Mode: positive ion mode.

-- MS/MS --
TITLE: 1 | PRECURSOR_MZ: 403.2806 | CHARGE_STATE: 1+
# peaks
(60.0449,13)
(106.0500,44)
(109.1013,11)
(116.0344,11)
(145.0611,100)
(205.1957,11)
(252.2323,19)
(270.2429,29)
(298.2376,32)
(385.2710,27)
C20H39N2O6+; most likely C20H38N2O6 as [M+H]+. No structure assigned. Confidence 0.96. RT 4.8 min.
Candidates for C20H38N2O6 [M+H]+, with the chance of each: CC(C)CCCCCCCCCC(O)CC(=O)NCC(=O)NC(CO)C(=O)O (in silico), p=0.12; CCCCCCCCCCCCC(O)CC(=O)NCC(=O)NC(CO)C(=O)O (in silico), p=0.06; none of these, p=0.82
Peak formulas, by exact mass: 60.0449 C2H6NO+; 106.0500 C3H8NO3+; 109.1013 C8H13+; 116.0344 C4H6NO3+; 145.0611 C5H9N2O3+; 205.1957 C15H25+; 252.2323 C16H30NO+; 270.2429 C16H32NO2+; 298.2376 C17H32NO3+; 385.2710 C20H37N2O5+ (loss of H2O)

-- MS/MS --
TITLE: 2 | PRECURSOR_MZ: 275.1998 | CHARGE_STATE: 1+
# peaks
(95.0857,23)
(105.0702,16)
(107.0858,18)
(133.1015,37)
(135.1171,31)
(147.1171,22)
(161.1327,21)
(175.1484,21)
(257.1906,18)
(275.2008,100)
Ion formula C18H27O2+; adduct and structure open. Confidence 1.00. RT 4.9 min.
Peak formulas, by exact mass: 95.0857 C7H11+; 105.0702 C8H9+; 107.0858 C8H11+; 133.1015 C10H13+; 135.1171 C10H15+; 147.1171 C11H15+; 161.1327 C12H17+; 175.1484 C13H19+; 257.1906 C18H25O+ (loss of H2O); 275.2008 C18H27O2+ precursor

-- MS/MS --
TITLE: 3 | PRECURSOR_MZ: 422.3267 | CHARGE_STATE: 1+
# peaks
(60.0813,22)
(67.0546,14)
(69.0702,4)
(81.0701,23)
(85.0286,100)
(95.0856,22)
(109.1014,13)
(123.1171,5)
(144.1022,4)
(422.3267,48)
Fragments are those of a acylcarnitine. Mass fits CAR 18:3, C25H43NO4, as [M+H]+. RT 4.9 min.
Peak formulas, by exact mass: 60.0813 C3H10N+; 67.0546 C5H7+; 69.0702 C5H9+; 81.0701 C6H9+; 85.0286 C4H5O2+; 95.0856 C7H11+; 109.1014 C8H13+; 123.1171 C9H15+; 144.1022 C7H14NO2+; 422.3267 C25H44NO4+ precursor

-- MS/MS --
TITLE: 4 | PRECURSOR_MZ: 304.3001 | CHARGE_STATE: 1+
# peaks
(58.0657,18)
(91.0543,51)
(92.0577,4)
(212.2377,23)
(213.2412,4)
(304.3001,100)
Ion formula C21H38N+; adduct and structure open. Likely class: Benzene and substituted derivatives. Confidence 1.00. RT 5.0 min.
Peak formulas, by exact mass: 58.0657 C3H8N+; 91.0543 C7H7+; 212.2377 C14H30N+ (loss of C7H8); 304.3001 C21H38N+ precursor

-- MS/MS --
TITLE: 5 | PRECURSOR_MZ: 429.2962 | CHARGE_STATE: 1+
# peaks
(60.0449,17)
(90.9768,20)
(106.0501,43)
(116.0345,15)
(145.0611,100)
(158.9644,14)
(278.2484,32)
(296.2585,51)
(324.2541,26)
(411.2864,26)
C22H41N2O6+; most likely C22H40N2O6 as [M+H]+. No structure assigned. Likely class: Carboxylic acids and derivatives. Confidence 0.93. RT 5.0 min.
Peak formulas, by exact mass: 60.0449 C2H6NO+; 106.0501 C3H8NO3+; 116.0345 C4H6NO3+; 145.0611 C5H9N2O3+; 278.2484 C18H32NO+; 296.2585 C18H34NO2+; 324.2541 C19H34NO3+; 411.2864 C22H39N2O5+ (loss of H2O)

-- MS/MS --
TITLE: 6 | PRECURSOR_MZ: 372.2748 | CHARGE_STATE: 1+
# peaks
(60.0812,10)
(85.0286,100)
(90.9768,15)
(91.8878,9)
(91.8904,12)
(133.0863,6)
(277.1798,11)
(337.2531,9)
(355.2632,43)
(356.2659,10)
CAR 13:1;O, C20H37NO5, [M+H]+; acylcarnitine by its class-specific fragments. RT 5.0 min.
Peak formulas, by exact mass: 60.0812 C3H10N+; 85.0286 C4H5O2+; 277.1798 C17H25O3+ (loss of C3H13NO2)

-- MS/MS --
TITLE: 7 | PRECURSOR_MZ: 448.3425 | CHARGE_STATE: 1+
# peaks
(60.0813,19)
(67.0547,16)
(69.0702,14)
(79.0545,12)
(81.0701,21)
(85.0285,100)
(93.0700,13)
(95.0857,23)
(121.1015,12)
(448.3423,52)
CAR 20:4, C27H45NO4, [M+H]+ (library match). Double-bond position and branching are not determined. RT 5.2 min.
Peak formulas, by exact mass: 60.0813 C3H10N+; 67.0547 C5H7+; 69.0702 C5H9+; 79.0545 C6H7+; 81.0701 C6H9+; 85.0285 C4H5O2+; 93.0700 C7H9+; 95.0857 C7H11+; 121.1015 C9H13+; 448.3423 C27H46NO4+ precursor

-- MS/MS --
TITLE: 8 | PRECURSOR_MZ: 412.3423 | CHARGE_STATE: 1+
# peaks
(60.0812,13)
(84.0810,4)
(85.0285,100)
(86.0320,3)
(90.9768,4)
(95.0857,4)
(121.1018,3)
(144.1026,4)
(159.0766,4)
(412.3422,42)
Ion formula C24H46NO4+; adduct and structure open. Likely class: Fatty Acyls. Confidence 0.97. RT 5.2 min.
Peak formulas, by exact mass: 60.0812 C3H10N+; 84.0810 C5H10N+; 85.0285 C4H5O2+; 412.3422 C24H46NO4+ precursor

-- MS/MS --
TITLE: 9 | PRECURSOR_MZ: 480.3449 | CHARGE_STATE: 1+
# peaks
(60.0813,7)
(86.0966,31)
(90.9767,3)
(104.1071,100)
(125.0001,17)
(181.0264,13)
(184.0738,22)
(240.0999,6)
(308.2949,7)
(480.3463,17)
Ion formula C24H51NO6P+; adduct and structure open. Confidence 1.00. RT 5.4 min.
Peak formulas, by exact mass: 60.0813 C3H10N+; 86.0966 C5H12N+; 104.1071 C5H14NO+; 125.0001 C2H6O4P+; 181.0264 C5H10O5P+; 184.0738 C5H15NO4P+; 240.0999 C8H19NO5P+; 308.2949 C20H38NO+; 480.3463 C24H51NO6P+ precursor

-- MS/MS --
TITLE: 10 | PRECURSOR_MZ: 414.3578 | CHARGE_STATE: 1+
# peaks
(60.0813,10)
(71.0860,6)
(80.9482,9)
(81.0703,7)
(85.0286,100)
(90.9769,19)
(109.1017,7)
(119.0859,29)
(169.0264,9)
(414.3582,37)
Fragments are those of a acylcarnitine. Mass fits CAR 17:0, C24H47NO4, as [M+H]+. The spectrum gives chain length, not branching or attachment site. RT 5.5 min.
Peak formulas, by exact mass: 60.0813 C3H10N+; 71.0860 C5H11+; 81.0703 C6H9+; 85.0286 C4H5O2+; 109.1017 C8H13+; 119.0859 C9H11+; 414.3582 C24H48NO4+ precursor

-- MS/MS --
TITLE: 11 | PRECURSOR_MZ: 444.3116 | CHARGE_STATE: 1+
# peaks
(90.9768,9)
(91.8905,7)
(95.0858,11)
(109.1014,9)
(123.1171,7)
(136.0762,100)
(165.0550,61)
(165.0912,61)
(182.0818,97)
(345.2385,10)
C27H41NO4, [M+H]+: FA 18:2 amide of tyrosine or an isomer (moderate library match). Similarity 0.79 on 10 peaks. RT 6.0 min.
Peak formulas, by exact mass: 95.0858 C7H11+; 109.1014 C8H13+; 123.1171 C9H15+; 136.0762 C8H10NO+; 165.0550 C9H9O3+; 165.0912 C10H13O2+; 182.0818 C9H12NO3+

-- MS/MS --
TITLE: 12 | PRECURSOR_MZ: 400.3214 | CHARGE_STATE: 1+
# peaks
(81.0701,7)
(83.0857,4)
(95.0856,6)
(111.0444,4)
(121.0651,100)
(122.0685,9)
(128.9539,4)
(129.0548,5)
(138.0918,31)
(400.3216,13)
C26H42NO2+; most likely C26H41NO2 as [M+H]+. No structure assigned. Confidence 0.77. RT 6.4 min.
Peak formulas, by exact mass: 81.0701 C6H9+; 95.0856 C7H11+; 121.0651 C8H9O+; 138.0918 C8H12NO+; 400.3216 C26H42NO2+ precursor

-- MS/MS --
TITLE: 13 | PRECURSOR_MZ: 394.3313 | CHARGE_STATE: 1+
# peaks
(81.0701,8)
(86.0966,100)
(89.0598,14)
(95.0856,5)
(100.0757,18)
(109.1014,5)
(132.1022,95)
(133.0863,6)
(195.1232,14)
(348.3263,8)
Tentative: FA 18:2 amide of leucine (C24H43NO3, [M+H]+). The chain is known only by its carbons and double bonds. RT 6.6 min.
Peak formulas, by exact mass: 81.0701 C6H9+; 86.0966 C5H12N+; 95.0856 C7H11+; 109.1014 C8H13+; 132.1022 C6H14NO2+; 348.3263 C23H42NO+ (loss of CH2O2)

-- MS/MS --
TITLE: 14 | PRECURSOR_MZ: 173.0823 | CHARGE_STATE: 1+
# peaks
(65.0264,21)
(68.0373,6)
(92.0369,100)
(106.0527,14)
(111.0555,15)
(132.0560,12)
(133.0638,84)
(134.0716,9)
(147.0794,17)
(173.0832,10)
Ion formula C9H9N4+; adduct and structure open. Possibly formed in the source. Confidence 0.93. RT 7.5 min.
Peak formulas, by exact mass: 65.0264 C4H3N+•; 92.0369 C5H4N2+•; 106.0527 C6H6N2+•; 132.0560 C7H6N3+ (loss of C2H3N); 133.0638 C7H7N3+•; 134.0716 C7H8N3+ (loss of C2HN); 147.0794 C8H9N3+•; 173.0832 C9H9N4+ precursor

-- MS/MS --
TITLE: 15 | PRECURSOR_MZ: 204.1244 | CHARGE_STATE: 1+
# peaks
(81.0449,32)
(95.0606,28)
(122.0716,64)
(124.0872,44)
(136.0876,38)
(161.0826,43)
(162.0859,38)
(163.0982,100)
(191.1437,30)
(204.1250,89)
Ion formula C10H14N5+; adduct and structure open. Confidence 0.91. RT 7.7 min.
Peak formulas, by exact mass: 81.0449 C4H5N2+; 95.0606 C5H7N2+; 122.0716 C6H8N3+ (loss of C4H6N2); 124.0872 C6H10N3+ (loss of C4H4N2); 136.0876 C7H10N3+ (loss of C3H4N2); 161.0826 C8H9N4+ (loss of C2H5N); 163.0982 C8H11N4+ (loss of C2H3N); 204.1250 C10H14N5+ precursor

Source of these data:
Source: Homo sapiens
Mass spectrometer: Q Exactive
Preparation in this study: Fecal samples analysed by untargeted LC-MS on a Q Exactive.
Material: feces
Clinical group: inflammatory bowel disease
Dataset: IBD Stool Samples Metabolomics
